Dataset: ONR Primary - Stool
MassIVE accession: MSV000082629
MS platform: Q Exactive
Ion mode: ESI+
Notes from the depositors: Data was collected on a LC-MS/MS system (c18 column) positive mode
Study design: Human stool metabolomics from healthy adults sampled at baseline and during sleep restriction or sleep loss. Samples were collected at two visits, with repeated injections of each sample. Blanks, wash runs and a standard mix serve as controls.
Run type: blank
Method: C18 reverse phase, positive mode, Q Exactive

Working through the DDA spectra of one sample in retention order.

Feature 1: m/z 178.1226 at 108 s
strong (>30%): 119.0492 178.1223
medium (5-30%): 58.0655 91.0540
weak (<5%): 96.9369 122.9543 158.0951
Ion formula C11H16NO+; adduct and structure open.
Fragment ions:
  178.1223 C11H16NO+ precursor
  119.0492 C8H7O+ (C3H9N lost)
  91.0540 C7H7+ (C4H9NO lost)
  58.0655 C3H8N+
Chance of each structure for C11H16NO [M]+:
  (3-formylphenyl)methyl-trimethylazanium, C[N+](C)(C)Cc1cccc(C=O)c1, p=0.18
  (2-formylphenyl)methyl-trimethylazanium, C[N+](C)(C)Cc1ccccc1C=O, p=0.18
  trimethyl(phenacyl)azanium, C[N+](C)(C)CC(=O)c1ccccc1, p=0.16
  (4-formylphenyl)methyl-trimethylazanium, C[N+](C)(C)Cc1ccc(C=O)cc1, p=0.04
  something else, p=0.44

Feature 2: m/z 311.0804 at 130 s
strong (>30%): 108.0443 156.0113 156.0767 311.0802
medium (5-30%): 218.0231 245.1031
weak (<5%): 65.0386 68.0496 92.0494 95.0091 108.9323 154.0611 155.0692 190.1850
[M+H]+ of Sulfadimethoxine (C12H14N4O4S); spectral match. COc1cc(NS(=O)(=O)c2ccc(N)cc2)nc(OC)n1 Could also be Sulfadoxine (COc1ncnc(NS(=O)(=O)c2ccc(N)cc2)c1OC).
Fragment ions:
  311.0802 C12H15N4O4S+ precursor
  245.1031 C12H13N4O2+ (H2O2S lost)
  218.0231 C6H8N3O4S+ (C6H7N lost)
  156.0767 C6H10N3O2+
  156.0113 C6H6NO2S+
  108.0443 C6H6NO+

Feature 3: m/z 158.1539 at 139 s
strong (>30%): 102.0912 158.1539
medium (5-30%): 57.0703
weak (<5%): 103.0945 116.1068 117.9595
Ion C9H20NO+, likely [M+H]+ of C9H19NO; structure open.
Fragment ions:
  158.1539 C9H20NO+ precursor
  102.0912 C5H12NO+ (C4H8 lost)
  57.0703 C4H9+

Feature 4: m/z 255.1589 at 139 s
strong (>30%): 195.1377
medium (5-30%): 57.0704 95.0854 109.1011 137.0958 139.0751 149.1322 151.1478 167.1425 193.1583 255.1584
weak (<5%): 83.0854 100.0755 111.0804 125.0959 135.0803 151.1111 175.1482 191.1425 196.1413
Ion C14H23O4+, likely [M+H]+ of C14H22O4; structure open.
Fragment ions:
  255.1584 C14H23O4+ precursor
  195.1377 C12H19O2+ (C2H4O2 lost)
  193.1583 C13H21O+ (CH2O3 lost)
  191.1425 C13H19O+ (CH2O2 + H2O lost)
  167.1425 C11H19O+ (C3H4O3 lost)
  151.1478 C11H19+
  149.1322 C11H17+
  139.0751 C8H11O2+
  137.0958 C9H13O+
  135.0803 C9H11O+
  109.1011 C8H13+
  95.0854 C7H11+
  57.0704 C4H9+

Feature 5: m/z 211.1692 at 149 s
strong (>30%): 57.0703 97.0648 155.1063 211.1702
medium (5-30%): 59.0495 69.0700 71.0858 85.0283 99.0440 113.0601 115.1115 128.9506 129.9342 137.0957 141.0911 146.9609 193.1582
Ion formula C13H23O2+; adduct and structure open. Likely class: Organooxygen compounds.
Fragment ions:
  211.1702 C13H23O2+ precursor
  193.1582 C13H21O+ (H2O lost)
  155.1063 C9H15O2+ (C4H8 lost)
  141.0911 C8H13O2+ (C5H10 lost)
  137.0957 C9H13O+ (C4H10O lost)
  115.1115 C7H15O+ (C6H8O lost)
  113.0601 C6H9O2+ (C7H14 lost)
  99.0440 C5H7O2+
  97.0648 C6H9O+
  85.0283 C4H5O2+
  71.0858 C5H11+
  69.0700 C5H9+
  59.0495 C3H7O+
  57.0703 C4H9+

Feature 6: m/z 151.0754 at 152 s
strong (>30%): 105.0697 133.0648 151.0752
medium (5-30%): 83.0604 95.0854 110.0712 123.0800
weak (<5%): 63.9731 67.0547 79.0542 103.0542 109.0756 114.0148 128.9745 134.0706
Ion C9H11O2+, likely [M+H]+ of C9H10O2; structure open.
Fragment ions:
  151.0752 C9H11O2+ precursor
  133.0648 C9H9O+ (H2O lost)
  123.0800 C8H11O+ (CO lost)
  105.0697 C8H9+ (CH2O2 lost)
  103.0542 C8H7+ (CH4O2 lost)
  95.0854 C7H11+ (C2O2 lost)
Chance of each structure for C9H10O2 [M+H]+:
  Hydrocinnamic acid, O=C(O)CCc1ccccc1, p=0.30
  CC(=O)c1cc(C)ccc1O, p=0.05
  something else, p=0.65

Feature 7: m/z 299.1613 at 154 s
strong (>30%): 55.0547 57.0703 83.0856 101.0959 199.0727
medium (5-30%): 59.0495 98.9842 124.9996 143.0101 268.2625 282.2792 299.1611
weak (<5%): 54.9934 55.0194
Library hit: Bis(2-butoxyethyl) hydrogen phosphate; C12H27O6P; [M+H]+; CCCCOCCOP(=O)(O)OCCOCCCC.
Fragment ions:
  299.1611 C12H28O6P+ precursor
  199.0727 C6H16O5P+
  143.0101 C2H8O5P+
  101.0959 C6H13O+
  98.9842 H4O4P+
  83.0856 C6H11+
  59.0495 C3H7O+
  57.0703 C4H9+
  55.0547 C4H7+

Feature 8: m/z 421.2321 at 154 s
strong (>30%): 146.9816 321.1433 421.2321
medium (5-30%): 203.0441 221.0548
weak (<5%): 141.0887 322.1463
Ion C18H39NaO7P+, likely [M+Na]+ of C18H39O7P; structure open. Likely class: Organic phosphoric acids and derivatives.
Fragment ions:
  421.2321 C18H39NaO7P+ precursor
  321.1433 C12H27NaO6P+
  221.0548 C6H15NaO5P+
  203.0441 C6H13NaO4P+
  146.9816 C2H5NaO4P+
  141.0887 C6H14NaO2+

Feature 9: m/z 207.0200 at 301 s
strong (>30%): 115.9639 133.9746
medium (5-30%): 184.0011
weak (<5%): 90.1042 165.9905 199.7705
No confident match or formula.

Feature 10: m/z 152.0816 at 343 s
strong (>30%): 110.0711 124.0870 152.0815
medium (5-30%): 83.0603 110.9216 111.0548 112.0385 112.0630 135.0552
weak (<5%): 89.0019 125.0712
Ion formula C7H10N3O+; adduct and structure open.
Fragment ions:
  152.0815 C7H10N3O+ precursor
  135.0552 C7H7N2O+ (NH3 lost)
  125.0712 C6H9N2O+ (HCN lost)
  124.0870 C6H10N3+ (CO lost)
  111.0548 C5H7N2O+ (C2H3N lost)
  110.0711 C5H8N3+ (C2H2O lost)
  83.0603 C4H7N2+ (C3H3NO lost)

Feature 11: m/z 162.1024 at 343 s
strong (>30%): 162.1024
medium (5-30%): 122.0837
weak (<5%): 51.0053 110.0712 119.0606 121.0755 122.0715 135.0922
Ion formula C9H12N3+; adduct and structure open.
Fragment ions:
  162.1024 C9H12N3+ precursor
  135.0922 C8H11N2+ (HCN lost)
  122.0837 C7H10N2+•
  122.0715 C6H8N3+ (C3H4 lost)
  121.0755 C7H9N2+ (C2H3N lost)
  119.0606 C7H7N2+ (C2H5N lost)
  110.0712 C5H8N3+ (C4H4 lost)

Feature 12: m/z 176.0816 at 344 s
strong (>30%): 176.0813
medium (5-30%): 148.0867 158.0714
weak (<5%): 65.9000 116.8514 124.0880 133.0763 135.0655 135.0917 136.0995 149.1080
Ion C9H10N3O+, likely [M+H]+ of C9H9N3O; structure open.
Fragment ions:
  176.0813 C9H10N3O+ precursor
  158.0714 C9H8N3+ (H2O lost)
  148.0867 C8H10N3+ (CO lost)
  133.0763 C8H9N2+ (HNCO lost)
Chance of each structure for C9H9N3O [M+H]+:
  CC1CC12C(=O)Nc1nccnc12, p=0.20
  3,5-dimethylpyrrolo[2,3-b]pyrazine-7-carbaldehyde, Cc1cnc2c(C=O)cn(C)c2n1, p=0.10
  2,6-dimethyl-4H-pyrido[2,3-b]pyrazin-3-one, Cc1ccc2nc(C)c(=O)[nH]c2n1, p=0.08
  N-(3-methylbenzimidazol-4-yl)formamide, Cn1cnc2cccc(NC=O)c21, p=0.06
  something else, p=0.56
